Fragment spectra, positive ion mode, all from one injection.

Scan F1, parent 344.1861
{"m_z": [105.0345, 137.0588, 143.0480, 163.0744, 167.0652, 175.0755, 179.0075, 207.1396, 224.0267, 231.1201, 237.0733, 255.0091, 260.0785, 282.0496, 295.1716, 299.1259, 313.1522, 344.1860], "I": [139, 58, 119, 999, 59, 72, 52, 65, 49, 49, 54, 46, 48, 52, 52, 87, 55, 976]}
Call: Ion formula C20H26NO4+; adduct and structure open. RT = 2.3 min.
Peaks:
  344.1860 = C20H26NO4+ (precursor)
  299.1259 = C18H19O4+
  175.0755 = C11H11O2+
  163.0744 = C10H11O2+
  143.0480 = C10H7O+
  137.0588 = C8H9O2+
  105.0345 = C7H5O+

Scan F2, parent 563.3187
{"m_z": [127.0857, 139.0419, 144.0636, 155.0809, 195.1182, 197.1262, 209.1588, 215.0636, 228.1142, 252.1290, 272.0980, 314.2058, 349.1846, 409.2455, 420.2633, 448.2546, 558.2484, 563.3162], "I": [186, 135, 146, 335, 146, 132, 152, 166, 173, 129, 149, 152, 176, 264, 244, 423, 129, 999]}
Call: Unknown. RT = 2.3 min

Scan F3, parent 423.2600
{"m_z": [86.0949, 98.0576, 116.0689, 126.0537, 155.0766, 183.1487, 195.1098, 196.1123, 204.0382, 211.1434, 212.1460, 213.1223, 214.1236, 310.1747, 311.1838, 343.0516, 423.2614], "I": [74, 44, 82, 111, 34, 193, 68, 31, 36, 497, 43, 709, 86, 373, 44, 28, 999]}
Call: Ion C21H35N4O5+, likely [M+H]+ of C21H34N4O5; structure open. Likely class: Polypeptides. RT = 1.8 min.
Peaks:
  423.2614 = C21H35N4O5+ (precursor)
  311.1838 = C17H27O5+
  310.1747 = C15H24N3O4+
  213.1223 = C10H17N2O3+
  211.1434 = C11H19N2O2+
  183.1487 = C10H19N2O+
Chance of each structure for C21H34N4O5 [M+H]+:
  CC(C)CC(N)C(=O)N1CCCC1C(=O)N1CCCC1C(=O)N1CCCC1C(=O)O (in silico): 12%
  CCC(C)C(N)C(=O)N1CCCC1C(=O)N1CCCC1C(=O)N1CCCC1C(=O)O (in silico): 9%
  other: 79%

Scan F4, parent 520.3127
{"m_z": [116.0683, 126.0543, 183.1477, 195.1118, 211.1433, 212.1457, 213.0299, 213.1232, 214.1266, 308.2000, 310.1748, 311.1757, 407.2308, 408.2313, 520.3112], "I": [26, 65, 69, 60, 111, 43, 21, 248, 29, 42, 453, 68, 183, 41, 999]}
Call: Ion C26H42N5O6+, likely [M+H]+ of C26H41N5O6; structure open. Likely class: Polypeptides. RT = 2.3 min.
Peaks:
  520.3112 = C26H42N5O6+ (precursor)
  310.1748 = C15H24N3O4+
  308.2000 = C21H26NO+
  213.1232 = C10H17N2O3+
  211.1433 = C11H19N2O2+
  195.1118 = C10H15N2O2+
  126.0543 = C6H8NO2+
Chance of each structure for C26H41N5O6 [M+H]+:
  CCC(C)C(N)C(=O)N1CCCC1C(=O)N1CCCC1C(=O)N1CCCC1C(=O)N1CCCC1C(=O)O (in silico): 12%
  CC(C)CC(N)C(=O)N1CCCC1C(=O)N1CCCC1C(=O)N1CCCC1C(=O)N1CCCC1C(=O)O (in silico): 8%
  other: 80%

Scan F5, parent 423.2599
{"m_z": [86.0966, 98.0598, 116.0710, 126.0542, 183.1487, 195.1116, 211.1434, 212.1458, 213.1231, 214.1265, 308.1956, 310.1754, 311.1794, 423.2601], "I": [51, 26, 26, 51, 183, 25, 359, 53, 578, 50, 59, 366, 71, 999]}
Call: Ion C21H35N4O5+, likely [M+H]+ of C21H34N4O5; structure open. Likely class: Polypeptides. RT = 1.9 min.
Peaks:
  423.2601 = C21H35N4O5+ (precursor)
  310.1754 = C15H24N3O4+
  308.1956 = C16H26N3O3+
  213.1231 = C10H17N2O3+
  211.1434 = C11H19N2O2+
  195.1116 = C10H15N2O2+
  183.1487 = C10H19N2O+
  126.0542 = C6H8NO2+
  116.0710 = C5H10NO2+
  98.0598 = C5H8NO+
  86.0966 = C5H12N+
Chance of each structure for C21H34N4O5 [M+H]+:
  CC(C)CC(N)C(=O)N1CCCC1C(=O)N1CCCC1C(=O)N1CCCC1C(=O)O (in silico): 12%
  CCC(C)C(N)C(=O)N1CCCC1C(=O)N1CCCC1C(=O)N1CCCC1C(=O)O (in silico): 9%
  other: 79%

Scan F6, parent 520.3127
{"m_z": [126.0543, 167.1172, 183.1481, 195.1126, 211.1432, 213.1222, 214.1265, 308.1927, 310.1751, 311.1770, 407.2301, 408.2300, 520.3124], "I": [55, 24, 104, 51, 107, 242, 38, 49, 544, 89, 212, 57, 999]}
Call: Ion C26H42N5O6+, likely [M+H]+ of C26H41N5O6; structure open. RT = 2.3 min.
Peaks:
  520.3124 = C26H42N5O6+ (precursor)
  408.2300 = C24H30N3O3+
  310.1751 = C15H24N3O4+
  308.1927 = C11H26N5O5+
  213.1222 = C10H17N2O3+
  211.1432 = C11H19N2O2+
  195.1126 = C10H15N2O2+
  183.1481 = C10H19N2O+
  167.1172 = C9H15N2O+
  126.0543 = C6H8NO2+
Chance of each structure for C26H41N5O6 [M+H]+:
  CCC(C)C(N)C(=O)N1CCCC1C(=O)N1CCCC1C(=O)N1CCCC1C(=O)N1CCCC1C(=O)O (in silico): 12%
  CC(C)CC(N)C(=O)N1CCCC1C(=O)N1CCCC1C(=O)N1CCCC1C(=O)N1CCCC1C(=O)O (in silico): 8%
  other: 80%

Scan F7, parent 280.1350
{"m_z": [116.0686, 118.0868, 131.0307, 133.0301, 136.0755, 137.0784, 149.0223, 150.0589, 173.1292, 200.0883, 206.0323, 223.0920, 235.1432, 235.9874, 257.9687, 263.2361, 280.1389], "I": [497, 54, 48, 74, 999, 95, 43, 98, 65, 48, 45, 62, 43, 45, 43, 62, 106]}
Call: Unassigned. RT = 0.7 min

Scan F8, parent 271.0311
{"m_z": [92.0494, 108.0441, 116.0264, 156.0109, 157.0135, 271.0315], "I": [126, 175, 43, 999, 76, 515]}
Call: Neutral formula C9H10N4O2S2 ([M+H]+); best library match sulfamethizole, SMILES O=S(=O)(Nc1nnc(C)s1)c1ccc(N)cc1. Compound class: Benzenoids > Benzene and substituted derivatives. RT = 2.2 min.
Peaks:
  271.0315 = C9H11N4O2S2+ (precursor)
  156.0109 = C6H6NO2S+
  116.0264 = C3H6N3S+
  108.0441 = C6H6NO+
  92.0494 = C6H6N+

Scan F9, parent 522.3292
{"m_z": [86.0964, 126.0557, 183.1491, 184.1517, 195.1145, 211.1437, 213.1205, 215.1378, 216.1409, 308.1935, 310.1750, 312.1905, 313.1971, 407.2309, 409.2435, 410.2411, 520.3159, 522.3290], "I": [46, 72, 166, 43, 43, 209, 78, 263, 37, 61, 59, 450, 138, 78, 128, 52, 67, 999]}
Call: Ion C26H44N5O6+, likely [M+H]+ of C26H43N5O6; structure open. RT = 2.5 min.
Peaks:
  522.3290 = C26H44N5O6+ (precursor)
  409.2435 = C20H33N4O5+
  312.1905 = C15H26N3O4+
  310.1750 = C15H24N3O4+
  308.1935 = C11H26N5O5+
  215.1378 = C10H19N2O3+
  213.1205 = C5H17N4O5+
  211.1437 = C11H19N2O2+
  183.1491 = C10H19N2O+
  126.0557 = C6H8NO2+
  86.0964 = C5H12N+
Chance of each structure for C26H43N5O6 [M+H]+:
  CCC(C)C(N)C(=O)N1CCCC1C(=O)N1CCCC1C(=O)N1CCCC1C(=O)NC(C(=O)O)C(C)C (in silico): 8%
  CC(C)CC(N)C(=O)N1CCCC1C(=O)N1CCCC1C(=O)N1CCCC1C(=O)NC(C(=O)O)C(C)C (in silico): 8%
  other: 84%

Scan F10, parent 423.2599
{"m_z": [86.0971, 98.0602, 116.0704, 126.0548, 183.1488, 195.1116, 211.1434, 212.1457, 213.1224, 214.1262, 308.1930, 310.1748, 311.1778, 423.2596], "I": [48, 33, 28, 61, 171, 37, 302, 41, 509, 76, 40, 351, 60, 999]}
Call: Ion C21H35N4O5+, likely [M+H]+ of C21H34N4O5; structure open. Likely class: Polypeptides. RT = 1.9 min.
Peaks:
  423.2596 = C21H35N4O5+ (precursor)
  310.1748 = C15H24N3O4+
  213.1224 = C10H17N2O3+
  211.1434 = C11H19N2O2+
  195.1116 = C10H15N2O2+
  183.1488 = C10H19N2O+
  126.0548 = C6H8NO2+
  116.0704 = C5H10NO2+
  98.0602 = C5H8NO+
  86.0971 = C5H12N+
Chance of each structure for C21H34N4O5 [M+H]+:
  CC(C)CC(N)C(=O)N1CCCC1C(=O)N1CCCC1C(=O)N1CCCC1C(=O)O (in silico): 12%
  CCC(C)C(N)C(=O)N1CCCC1C(=O)N1CCCC1C(=O)N1CCCC1C(=O)O (in silico): 9%
  other: 79%

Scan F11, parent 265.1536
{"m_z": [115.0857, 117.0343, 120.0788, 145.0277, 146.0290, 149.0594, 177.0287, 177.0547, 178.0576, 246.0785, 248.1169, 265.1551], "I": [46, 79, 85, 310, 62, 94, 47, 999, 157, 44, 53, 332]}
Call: [M+H]+ of C14H20N2O3. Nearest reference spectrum Feruloylputrescine, COc1cc(C=CC(=O)NCCCCN)ccc1O; the fit is partial, so an isomer is as likely. RT = 1.8 min.
Peaks:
  265.1551 = C14H21N2O3+ (precursor)
  177.0547 = C10H9O3+
  149.0594 = C9H9O2+
  145.0277 = C9H5O2+
  117.0343 = C8H5O+
  115.0857 = C5H11N2O+

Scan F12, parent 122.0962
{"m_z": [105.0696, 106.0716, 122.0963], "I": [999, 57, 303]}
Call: Ion formula C8H12N+; adduct and structure open. Likely class: Benzene and substituted derivatives. RT = 0.7 min.
Peaks:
  122.0963 = C8H12N+ (precursor)
  105.0696 = C8H9+

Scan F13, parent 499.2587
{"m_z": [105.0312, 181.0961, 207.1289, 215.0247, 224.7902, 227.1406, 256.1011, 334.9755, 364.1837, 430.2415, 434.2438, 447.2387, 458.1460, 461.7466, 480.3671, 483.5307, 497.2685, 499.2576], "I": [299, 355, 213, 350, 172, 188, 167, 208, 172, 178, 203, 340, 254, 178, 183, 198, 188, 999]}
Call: No confident match or formula. RT = 2.1 min

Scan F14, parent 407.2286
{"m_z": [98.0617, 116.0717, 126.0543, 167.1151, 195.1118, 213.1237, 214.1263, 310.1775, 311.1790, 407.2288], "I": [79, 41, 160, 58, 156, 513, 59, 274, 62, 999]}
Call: Ion C20H31N4O5+, likely [M+H]+ of C20H30N4O5; structure open. RT = 0.5 min.
Peaks:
  407.2288 = C20H31N4O5+ (precursor)
  213.1237 = C10H17N2O3+
  195.1118 = C10H15N2O2+
  126.0543 = C6H8NO2+
Chance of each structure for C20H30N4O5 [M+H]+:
  O=C(O)C1CCCN1C(=O)C1CCCN1C(=O)C1CCCN1C(=O)C1CCCN1 (in silico): 22%
  O=C(OC(=O)C1CCCN1C(=O)C1CCCN1)C1CCCN1C(=O)C1CCCN1: 4%
  other: 74%

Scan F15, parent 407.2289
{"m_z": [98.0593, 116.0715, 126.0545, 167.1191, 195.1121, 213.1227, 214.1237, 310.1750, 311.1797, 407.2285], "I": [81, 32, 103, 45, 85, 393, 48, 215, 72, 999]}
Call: Ion C20H31N4O5+, likely [M+H]+ of C20H30N4O5; structure open. RT = 0.5 min.
Peaks:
  310.1750 = C15H24N3O4+
  213.1227 = C10H17N2O3+
  195.1121 = C10H15N2O2+
  126.0545 = C6H8NO2+
  116.0715 = C5H10NO2+
  98.0593 = C5H8NO+
Chance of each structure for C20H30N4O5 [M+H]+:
  O=C(O)C1CCCN1C(=O)C1CCCN1C(=O)C1CCCN1C(=O)C1CCCN1 (in silico): 22%
  O=C(OC(=O)C1CCCN1C(=O)C1CCCN1)C1CCCN1C(=O)C1CCCN1: 4%
  other: 74%

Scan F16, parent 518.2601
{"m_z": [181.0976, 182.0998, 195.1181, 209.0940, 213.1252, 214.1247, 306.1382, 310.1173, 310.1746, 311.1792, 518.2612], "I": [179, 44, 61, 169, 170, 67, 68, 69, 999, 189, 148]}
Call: Ion C25H36N5O7+, likely [M+H]+ of C25H35N5O7; structure open. RT = 2.0 min.
Peaks:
  518.2612 = C25H36N5O7+ (precursor)
  310.1746 = C15H24N3O4+
  310.1173 = C17H16N3O3+
  306.1382 = C10H20N5O6+
  213.1252 = C13H15N3+•
  209.0940 = C13H11N3+•
  181.0976 = C9H13N2O2+
Chance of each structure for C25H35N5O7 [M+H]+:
  O=C1CCC(C(=O)N2CCCC2C(=O)N2CCCC2C(=O)N2CCCC2C(=O)N2CCCC2C(=O)O)N1 (in silico): 18%
  other: 82%

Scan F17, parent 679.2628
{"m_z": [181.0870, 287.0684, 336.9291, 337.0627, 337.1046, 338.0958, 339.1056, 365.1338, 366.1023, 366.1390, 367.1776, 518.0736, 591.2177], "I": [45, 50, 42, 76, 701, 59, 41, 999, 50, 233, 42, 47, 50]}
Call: No confident match or formula. RT = 1.4 min

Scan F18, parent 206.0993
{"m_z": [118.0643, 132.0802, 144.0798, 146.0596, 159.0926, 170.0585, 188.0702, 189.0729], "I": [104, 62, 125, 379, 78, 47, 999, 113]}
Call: Unknown. RT = 0.9 min

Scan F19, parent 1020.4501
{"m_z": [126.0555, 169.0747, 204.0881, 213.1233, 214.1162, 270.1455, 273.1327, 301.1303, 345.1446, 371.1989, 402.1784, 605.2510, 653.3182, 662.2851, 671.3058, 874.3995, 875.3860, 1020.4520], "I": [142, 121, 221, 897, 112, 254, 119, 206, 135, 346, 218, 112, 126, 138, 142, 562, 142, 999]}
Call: No annotation. RT = 2.4 min

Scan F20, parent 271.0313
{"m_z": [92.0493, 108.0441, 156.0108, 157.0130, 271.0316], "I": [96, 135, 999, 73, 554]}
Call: sulfamethizole, C9H10N4O2S2, [M+H]+, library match (level 2). SMILES Cc1nnc(NS(=O)(=O)c2ccc(N)cc2)s1. Belongs to Benzene and substituted derivatives. RT = 2.2 min.
Peaks:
  271.0316 = C9H11N4O2S2+ (precursor)
  156.0108 = C6H6NO2S+
  108.0441 = C6H6NO+
  92.0493 = C6H6N+

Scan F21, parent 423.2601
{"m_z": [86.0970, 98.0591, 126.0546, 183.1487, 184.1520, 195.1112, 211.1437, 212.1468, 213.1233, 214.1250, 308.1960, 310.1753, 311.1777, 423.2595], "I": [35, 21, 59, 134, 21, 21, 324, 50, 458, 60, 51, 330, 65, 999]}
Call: Ion C21H35N4O5+, likely [M+H]+ of C21H34N4O5; structure open. Likely class: Polypeptides. RT = 1.8 min.
Peaks:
  423.2595 = C21H35N4O5+ (precursor)
  310.1753 = C15H24N3O4+
  308.1960 = C16H26N3O3+
  213.1233 = C10H17N2O3+
  211.1437 = C11H19N2O2+
  195.1112 = C10H15N2O2+
  183.1487 = C10H19N2O+
  126.0546 = C6H8NO2+
  98.0591 = C5H8NO+
  86.0970 = C5H12N+
Chance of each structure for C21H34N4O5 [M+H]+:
  CC(C)CC(N)C(=O)N1CCCC1C(=O)N1CCCC1C(=O)N1CCCC1C(=O)O (in silico): 12%
  CCC(C)C(N)C(=O)N1CCCC1C(=O)N1CCCC1C(=O)N1CCCC1C(=O)O (in silico): 9%
  other: 79%

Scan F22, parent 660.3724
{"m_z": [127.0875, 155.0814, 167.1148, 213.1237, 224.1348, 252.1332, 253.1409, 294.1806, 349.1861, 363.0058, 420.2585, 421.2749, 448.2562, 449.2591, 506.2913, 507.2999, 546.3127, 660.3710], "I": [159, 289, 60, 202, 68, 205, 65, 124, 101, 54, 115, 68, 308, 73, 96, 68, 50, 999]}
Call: Ion C32H50N7O8+, likely [M+H]+ of C32H49N7O8; structure open. Likely class: Polypeptides. RT = 2.2 min.
Peaks:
  660.3710 = C32H50N7O8+ (precursor)
  546.3127 = C27H42N6O6+•
  294.1806 = C15H24N3O3+
  252.1332 = C12H18N3O3+
  224.1348 = C6H18N5O4+
  213.1237 = C10H17N2O3+
  167.1148 = C4H15N4O3+
  155.0814 = C7H11N2O2+
  127.0875 = C6H11N2O+
Chance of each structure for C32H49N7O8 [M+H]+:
  CC(C)C(NC(=O)C1CCCN1C(=O)C1CCCN1C(=O)C1CCCN1C(=O)CN)C(=O)N1CCCC1C(=O)N1CCCC1C(=O)O (in silico): 15%
  other: 85%

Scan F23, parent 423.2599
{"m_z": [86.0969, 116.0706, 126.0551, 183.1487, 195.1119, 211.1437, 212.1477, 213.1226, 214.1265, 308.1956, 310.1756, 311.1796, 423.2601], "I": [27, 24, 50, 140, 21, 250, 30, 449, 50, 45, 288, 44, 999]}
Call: Ion C21H35N4O5+, likely [M+H]+ of C21H34N4O5; structure open. Likely class: Polypeptides. RT = 1.8 min.
Peaks:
  423.2601 = C21H35N4O5+ (precursor)
  310.1756 = C15H24N3O4+
  308.1956 = C16H26N3O3+
  213.1226 = C10H17N2O3+
  211.1437 = C11H19N2O2+
  195.1119 = C10H15N2O2+
  183.1487 = C10H19N2O+
  126.0551 = C6H8NO2+
  116.0706 = C5H10NO2+
  86.0969 = C5H12N+
Chance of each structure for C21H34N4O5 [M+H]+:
  CC(C)CC(N)C(=O)N1CCCC1C(=O)N1CCCC1C(=O)N1CCCC1C(=O)O (in silico): 12%
  CCC(C)C(N)C(=O)N1CCCC1C(=O)N1CCCC1C(=O)N1CCCC1C(=O)O (in silico): 9%
  other: 79%

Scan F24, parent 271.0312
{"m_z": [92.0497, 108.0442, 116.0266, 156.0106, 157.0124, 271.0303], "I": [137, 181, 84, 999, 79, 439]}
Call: [M+H]+ of sulfamethizole (C9H10N4O2S2); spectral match. Cc1nnc(NS(=O)(=O)c2ccc(N)cc2)s1 No standard was run, so an isomer is possible. RT = 2.2 min.
Peaks:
  271.0303 = C9H11N4O2S2+ (precursor)
  156.0106 = C6H6NO2S+
  116.0266 = C3H6N3S+
  108.0442 = C6H6NO+
  92.0497 = C6H6N+

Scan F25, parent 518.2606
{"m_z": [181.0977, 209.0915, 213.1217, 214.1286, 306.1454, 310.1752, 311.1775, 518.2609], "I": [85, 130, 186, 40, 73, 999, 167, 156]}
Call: Ion C25H36N5O7+, likely [M+H]+ of C25H35N5O7; structure open. RT = 2.0 min.
Peaks:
  518.2609 = C25H36N5O7+ (precursor)
  310.1752 = C15H24N3O4+
  306.1454 = C15H20N3O4+
  214.1286 = C8H16N5O2+
  209.0915 = C10H13N2O3+
  181.0977 = C9H13N2O2+
Chance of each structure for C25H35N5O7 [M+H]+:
  O=C1CCC(C(=O)N2CCCC2C(=O)N2CCCC2C(=O)N2CCCC2C(=O)N2CCCC2C(=O)O)N1 (in silico): 18%
  other: 82%

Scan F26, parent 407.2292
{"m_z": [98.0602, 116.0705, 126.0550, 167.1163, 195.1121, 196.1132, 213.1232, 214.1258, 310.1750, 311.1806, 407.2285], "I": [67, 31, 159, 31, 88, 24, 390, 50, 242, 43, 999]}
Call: Ion C20H31N4O5+, likely [M+H]+ of C20H30N4O5; structure open. RT = 0.6 min.
Peaks:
  407.2285 = C20H31N4O5+ (precursor)
  310.1750 = C15H24N3O4+
  213.1232 = C10H17N2O3+
  195.1121 = C10H15N2O2+
  126.0550 = C6H8NO2+
  116.0705 = C5H10NO2+
  98.0602 = C5H8NO+
Chance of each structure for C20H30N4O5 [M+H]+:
  O=C(O)C1CCCN1C(=O)C1CCCN1C(=O)C1CCCN1C(=O)C1CCCN1 (in silico): 22%
  O=C(OC(=O)C1CCCN1C(=O)C1CCCN1)C1CCCN1C(=O)C1CCCN1: 4%
  other: 74%

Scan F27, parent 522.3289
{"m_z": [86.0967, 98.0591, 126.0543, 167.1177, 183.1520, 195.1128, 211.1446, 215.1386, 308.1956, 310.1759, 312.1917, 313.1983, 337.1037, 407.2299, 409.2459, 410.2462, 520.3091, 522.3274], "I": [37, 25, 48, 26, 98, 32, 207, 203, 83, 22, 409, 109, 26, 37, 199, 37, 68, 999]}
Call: Ion C26H44N5O6+, likely [M+H]+ of C26H43N5O6; structure open. Likely class: Polypeptides. RT = 2.5 min.
Peaks:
  522.3274 = C26H44N5O6+ (precursor)
  410.2462 = C24H32N3O3+
  313.1983 = C15H27N3O4+•
  312.1917 = C15H26N3O4+
  310.1759 = C15H24N3O4+
  308.1956 = C16H26N3O3+
  215.1386 = C10H19N2O3+
  211.1446 = C11H19N2O2+
  195.1128 = C10H15N2O2+
  167.1177 = C9H15N2O+
  126.0543 = C6H8NO2+
  98.0591 = C5H8NO+
  86.0967 = C5H12N+
Chance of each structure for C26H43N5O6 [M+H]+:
  CCC(C)C(N)C(=O)N1CCCC1C(=O)N1CCCC1C(=O)N1CCCC1C(=O)NC(C(=O)O)C(C)C (in silico): 8%
  CC(C)CC(N)C(=O)N1CCCC1C(=O)N1CCCC1C(=O)N1CCCC1C(=O)NC(C(=O)O)C(C)C (in silico): 8%
  other: 84%

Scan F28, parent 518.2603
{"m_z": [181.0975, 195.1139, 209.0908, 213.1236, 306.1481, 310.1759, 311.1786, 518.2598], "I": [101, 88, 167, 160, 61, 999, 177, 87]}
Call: Ion C25H36N5O7+, likely [M+H]+ of C25H35N5O7; structure open. RT = 2.1 min.
Peaks:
  518.2598 = C25H36N5O7+ (precursor)
  310.1759 = C15H24N3O4+
  306.1481 = C20H20NO2+
  213.1236 = C10H17N2O3+
  209.0908 = C10H13N2O3+
  195.1139 = C10H15N2O2+
  181.0975 = C9H13N2O2+
Chance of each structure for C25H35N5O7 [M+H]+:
  O=C1CCC(C(=O)N2CCCC2C(=O)N2CCCC2C(=O)N2CCCC2C(=O)N2CCCC2C(=O)O)N1 (in silico): 18%
  other: 82%

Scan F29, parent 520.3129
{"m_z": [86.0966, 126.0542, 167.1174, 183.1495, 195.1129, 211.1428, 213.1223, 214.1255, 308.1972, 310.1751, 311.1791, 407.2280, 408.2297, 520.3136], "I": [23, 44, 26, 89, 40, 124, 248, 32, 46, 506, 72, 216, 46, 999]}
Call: Ion C26H42N5O6+, likely [M+H]+ of C26H41N5O6; structure open. Likely class: Polypeptides. RT = 2.3 min.
Peaks:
  520.3136 = C26H42N5O6+ (precursor)
  407.2280 = C20H31N4O5+
  310.1751 = C15H24N3O4+
  308.1972 = C16H26N3O3+
  213.1223 = C10H17N2O3+
  195.1129 = C10H15N2O2+
  183.1495 = C10H19N2O+
  167.1174 = C9H15N2O+
  126.0542 = C6H8NO2+
  86.0966 = C5H12N+
Chance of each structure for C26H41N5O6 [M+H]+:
  CCC(C)C(N)C(=O)N1CCCC1C(=O)N1CCCC1C(=O)N1CCCC1C(=O)N1CCCC1C(=O)O (in silico): 12%
  CC(C)CC(N)C(=O)N1CCCC1C(=O)N1CCCC1C(=O)N1CCCC1C(=O)N1CCCC1C(=O)O (in silico): 8%
  other: 80%

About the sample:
Sample origin: Homo sapiens
Mass spectrometer: impact
Study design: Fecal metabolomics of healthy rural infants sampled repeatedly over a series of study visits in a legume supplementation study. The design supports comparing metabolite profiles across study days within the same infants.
Sample: material: feces; time: day 24; clinical group: healthy; extract: ethanol-water (9:1); method: C18 reverse phase, ESI positive, Maxis Impact HD
Dataset: Malawi Legume Study
Keywords: Stool, metabolomics
Repository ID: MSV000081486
